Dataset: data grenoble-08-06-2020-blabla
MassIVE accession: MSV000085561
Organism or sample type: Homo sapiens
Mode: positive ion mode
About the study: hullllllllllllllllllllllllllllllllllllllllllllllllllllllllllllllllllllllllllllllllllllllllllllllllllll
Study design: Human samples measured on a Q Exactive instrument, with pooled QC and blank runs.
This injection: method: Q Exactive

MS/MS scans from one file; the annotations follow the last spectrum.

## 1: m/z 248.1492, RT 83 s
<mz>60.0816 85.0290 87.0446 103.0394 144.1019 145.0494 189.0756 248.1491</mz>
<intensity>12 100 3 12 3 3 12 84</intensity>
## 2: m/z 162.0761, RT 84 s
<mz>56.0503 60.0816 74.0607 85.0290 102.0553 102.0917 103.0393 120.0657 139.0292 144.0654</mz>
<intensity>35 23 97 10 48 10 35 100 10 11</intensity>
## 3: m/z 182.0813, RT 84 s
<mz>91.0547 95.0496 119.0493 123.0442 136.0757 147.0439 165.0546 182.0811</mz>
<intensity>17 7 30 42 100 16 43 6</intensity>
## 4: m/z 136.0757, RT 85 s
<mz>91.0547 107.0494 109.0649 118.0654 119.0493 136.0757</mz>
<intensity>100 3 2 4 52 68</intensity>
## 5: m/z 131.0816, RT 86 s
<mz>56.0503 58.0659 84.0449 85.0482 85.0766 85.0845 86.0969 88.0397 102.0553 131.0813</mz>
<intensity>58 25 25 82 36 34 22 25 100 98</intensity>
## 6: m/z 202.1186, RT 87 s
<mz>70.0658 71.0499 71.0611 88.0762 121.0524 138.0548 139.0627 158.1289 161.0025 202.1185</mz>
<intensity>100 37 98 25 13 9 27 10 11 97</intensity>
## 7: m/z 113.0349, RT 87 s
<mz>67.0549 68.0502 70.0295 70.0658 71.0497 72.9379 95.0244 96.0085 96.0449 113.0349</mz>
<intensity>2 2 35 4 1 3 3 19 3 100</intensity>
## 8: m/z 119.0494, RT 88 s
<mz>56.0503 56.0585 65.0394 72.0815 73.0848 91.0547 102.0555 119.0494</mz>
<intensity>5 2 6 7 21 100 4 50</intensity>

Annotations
1 (248.1492): CAR 4:0;O, C11H21NO5, [M+H]+ (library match).
Annotated peaks: m/z 60.0816 C3H10N+ | m/z 85.0290 C4H5O2+ | m/z 103.0394 C4H7O3+ | m/z 144.1019 C7H14NO2+ | m/z 189.0756 C8H13O5+ (loss of C3H9N) | m/z 248.1491 precursor
2 (162.0761): Ion C6H12NO4+, likely [M+H]+ of C6H11NO4; structure open. Confidence 0.99.
Candidates for C6H11NO4 [M+H]+, with the chance of each: 0.16 N-acetyl-threonine, CC(=O)NC(C(=O)O)C(C)O | 0.84 none of these
Annotated peaks: m/z 56.0503 C3H6N+ | m/z 60.0816 C3H10N+ | m/z 74.0607 C3H8NO+ (loss of C3H4O3) | m/z 85.0290 C4H5O2+ (loss of C2H7NO2) | m/z 102.0553 C4H8NO2+ (loss of C2H4O2) | m/z 103.0393 C4H7O3+ (loss of C2H5NO) | m/z 120.0657 C4H10NO3+ (loss of C2H2O) | m/z 144.0654 C6H10NO3+ (loss of H2O)
3 (182.0813): The ion is C9H12NO3+. Likely class: Carboxylic acids and derivatives.
Annotated peaks: m/z 91.0547 C7H7+ (loss of C2H5NO3) | m/z 95.0496 C6H7O+ (loss of C3H5NO2) | m/z 119.0493 C8H7O+ (loss of CH5NO2) | m/z 123.0442 C7H7O2+ (loss of C2H5NO) | m/z 136.0757 C8H10NO+ (loss of CH2O2) | m/z 147.0439 C9H7O2+ (loss of H2O + NH3) | m/z 165.0546 C9H9O3+ (loss of NH3) | m/z 182.0811 precursor
4 (136.0757): The ion is C8H10NO+. Possibly formed in the source. Confidence 1.00.
Annotated peaks: m/z 91.0547 C7H7+ (loss of CH3NO) | m/z 118.0654 C8H8N+ (loss of H2O) | m/z 119.0493 C8H7O+ (loss of NH3) | m/z 136.0757 precursor
5 (131.0816): The ion is C5H11N2O2+.
Annotated peaks: m/z 56.0503 C3H6N+ (loss of C2H5NO2) | m/z 58.0659 C3H8N+ (loss of C2H3NO2) | m/z 84.0449 C4H6NO+ (loss of CH5NO) | m/z 85.0766 C4H9N2+ (loss of CH2O2) | m/z 88.0397 C3H6NO2+ (loss of C2H5N) | m/z 102.0553 C4H8NO2+ (loss of CH3N) | m/z 131.0813 precursor
6 (202.1186): Formula C8H15N3O3, ion [M+H]+. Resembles 2-Oxo-5-(3,3-dimethylguanidine-1-yl)pentanoic acid (CN(C)C(=N)NCCCC(=O)C(=O)O) but not peak for peak; possibly an isomer.
Annotated peaks: m/z 70.0658 C4H8N+ | m/z 71.0611 C3H7N2+ | m/z 158.1289 C7H16N3O+ (loss of CO2) | m/z 202.1185 precursor
7 (113.0349): [M+H]+ of Uracil (C4H4N2O2); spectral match. [nH]1c(=O)cc[nH]c1=O.
Annotated peaks: m/z 70.0295 C3H4NO+ (loss of HNCO) | m/z 95.0244 C4H3N2O+ (loss of H2O) | m/z 96.0085 C4H2NO2+ (loss of NH3) | m/z 113.0349 precursor
8 (119.0494): The ion is C8H7O+. Confidence 0.99.
Candidates for C8H8O2 [M+H-H2O]+, with the chance of each: 0.30 Phenylacetic acid, O=C(O)Cc1ccccc1 | 0.70 none of these
Annotated peaks: m/z 65.0394 C5H5+ (loss of C3H2O) | m/z 91.0547 C7H7+ (loss of CO) | m/z 119.0494 precursor
